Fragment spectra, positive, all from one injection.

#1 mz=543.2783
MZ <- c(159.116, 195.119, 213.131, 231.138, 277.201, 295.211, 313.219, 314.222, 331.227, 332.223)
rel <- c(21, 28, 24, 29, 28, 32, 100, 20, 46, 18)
assignment <- c("C12H15+", NA, NA, "C15H19O2+", "C14H29O5+", "C14H31O6+", "C21H29O2+", NA, "C21H31O3+", NA)
Assignment: The ion is C27H43O11+. tR 3.7 min.
Structure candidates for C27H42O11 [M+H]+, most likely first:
CC12CCC(OC3OC(C(=O)O)C(O)C(O)C3O)CC1CCC1C2C(O)CC2(C)C1CCC2(O)C(=O)CO 32%
other 68%

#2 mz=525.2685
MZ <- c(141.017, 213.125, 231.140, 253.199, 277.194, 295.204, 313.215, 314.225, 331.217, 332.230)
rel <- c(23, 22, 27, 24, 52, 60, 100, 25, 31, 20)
assignment <- c("C6H5O4+", "C15H17O+", "C15H19O2+", NA, "C21H25+", "C21H27O+", "C21H29O2+", NA, NA, NA)
Assignment: The ion is C27H41O10+. tR 3.8 min.

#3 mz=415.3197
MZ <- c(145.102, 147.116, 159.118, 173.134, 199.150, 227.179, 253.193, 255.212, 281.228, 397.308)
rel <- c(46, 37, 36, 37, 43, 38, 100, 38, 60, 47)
assignment <- c("C11H13+", "C11H15+", NA, "C13H17+", NA, "C17H23+", "C19H25+", "C19H27+", "C21H29+", "C27H41O2+")
Assignment: The ion is C27H43O3+. tR 4.1 min.

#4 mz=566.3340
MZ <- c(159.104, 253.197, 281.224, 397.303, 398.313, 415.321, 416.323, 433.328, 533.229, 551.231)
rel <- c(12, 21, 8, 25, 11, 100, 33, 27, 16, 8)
assignment <- c(NA, "C16H29S+", "C21H29+", NA, NA, "C24H47O3S+", NA, NA, NA, NA)
Assignment: The ion is C27H52NO9S+. Another ion of the same compound would help confirm this. tR 4.3 min.

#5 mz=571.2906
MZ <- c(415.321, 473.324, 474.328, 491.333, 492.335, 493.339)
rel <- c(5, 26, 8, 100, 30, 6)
assignment <- c(NA, "C27H46NaO5+", NA, "C27H48NaO6+", NA, NA)
Assignment: Likely formula C27H48O9S ([M+Na]+, ion C27H48NaO9S+). tR 4.4 min.
Structure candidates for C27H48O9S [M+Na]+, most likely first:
5beta-scymnol sulfate, CC(CCC(O)C(CO)COS(=O)(=O)O)C1CCC2C3C(O)CC4CC(O)CCC4(C)C3CC(O)C12C 30%
other 70%

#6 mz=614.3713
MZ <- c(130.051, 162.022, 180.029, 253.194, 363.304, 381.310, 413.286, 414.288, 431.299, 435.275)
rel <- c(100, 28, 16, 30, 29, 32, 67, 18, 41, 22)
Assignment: Not annotated. tR 4.6 min.

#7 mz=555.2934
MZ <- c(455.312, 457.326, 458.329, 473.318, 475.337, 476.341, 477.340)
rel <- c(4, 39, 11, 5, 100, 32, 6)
assignment <- c(NA, "C27H46NaO4+", NA, NA, "C27H48NaO5+", NA, NA)
Assignment: The ion is C27H48NaO8S+. tR 4.7 min.

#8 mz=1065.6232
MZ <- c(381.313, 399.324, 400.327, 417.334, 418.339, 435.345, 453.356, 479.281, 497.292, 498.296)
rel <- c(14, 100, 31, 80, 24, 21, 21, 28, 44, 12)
assignment <- c("C27H41O+", "C27H43O2+", NA, "C27H45O3+", NA, NA, NA, NA, NA, NA)
Assignment: The ion is C54H97O16S2+. Likely class: Steroids and steroid derivatives. tR 4.7 min.
Structure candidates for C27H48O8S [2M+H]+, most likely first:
5b-Cyprinol sulfate, CC(CCCC(CO)COS(=O)(=O)O)C1CCC2C3C(O)CC4CC(O)CCC4(C)C3CC(O)C12C 24%
CC(CCCC(CO)COS(=O)(=O)O)C1CCC2C3C(O)CC4CC(O)CCC4(C)C3C(O)CC12C 7%
CC(CCCC(C)(O)COS(=O)(=O)O)C1CCC2C3C(O)CC4CC(O)CCC4(C)C3CC(O)C12C 3%
other 66%

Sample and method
Source given for the study: animalia
Instrument: maXis
Preparation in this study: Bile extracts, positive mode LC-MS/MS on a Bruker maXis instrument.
Sample metadata: method: positive mode LC-MS/MS, maXis; material: bile
Dataset: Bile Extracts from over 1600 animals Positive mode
